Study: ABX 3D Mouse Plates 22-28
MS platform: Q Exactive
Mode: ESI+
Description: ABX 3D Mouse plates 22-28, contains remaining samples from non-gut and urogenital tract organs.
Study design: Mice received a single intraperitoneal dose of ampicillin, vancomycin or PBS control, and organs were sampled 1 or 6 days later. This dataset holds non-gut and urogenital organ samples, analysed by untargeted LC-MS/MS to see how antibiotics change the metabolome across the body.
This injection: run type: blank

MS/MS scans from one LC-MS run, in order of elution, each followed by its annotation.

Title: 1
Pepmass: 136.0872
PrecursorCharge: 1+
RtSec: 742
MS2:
136.0871 = 100 "C7H10N3+ (precursor)"
109.0762 = 46 "C6H9N2+"
95.0604 = 18 "C5H7N2+"
94.0650 = 6 "C6H8N+"
119.0603 = 5 "C7H7N2+"
108.0814 = 4
96.0682 = 4
113.0344 = 3
92.1112 = 3
79.0545 = 3 "C6H7+"
The ion is C7H10N3+. Estimated probability 1.00.

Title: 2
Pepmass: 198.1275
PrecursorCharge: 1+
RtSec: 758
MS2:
91.0542 = 100 "C7H7+"
74.0966 = 22
198.1279 = 21 "C14H16N+ (precursor)"
100.0756 = 6
115.9640 = 5
158.1534 = 5
The ion is C14H16N+. Class: Benzene and substituted derivatives. Estimated probability 1.00.

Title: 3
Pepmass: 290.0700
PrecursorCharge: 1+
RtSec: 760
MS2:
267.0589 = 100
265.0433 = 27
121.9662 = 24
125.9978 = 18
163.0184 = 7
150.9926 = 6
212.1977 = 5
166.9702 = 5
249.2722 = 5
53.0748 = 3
Unassigned.

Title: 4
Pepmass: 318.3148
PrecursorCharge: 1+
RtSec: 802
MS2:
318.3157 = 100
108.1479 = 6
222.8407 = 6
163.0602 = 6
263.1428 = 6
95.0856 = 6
No annotation.

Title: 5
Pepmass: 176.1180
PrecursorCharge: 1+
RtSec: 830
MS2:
176.1184 = 100 "C10H14N3+ (precursor)"
135.0915 = 5 "C8H11N2+"
134.0712 = 4 "C7H8N3+"
136.0865 = 4 "C7H10N3+"
159.0916 = 4 "C10H11N2+"
148.0868 = 4 "C8H10N3+"
148.1123 = 4
108.9042 = 3
159.0667 = 2
161.0947 = 2 "C9H11N3+•"
The ion is C10H14N3+. Estimated probability 0.99.
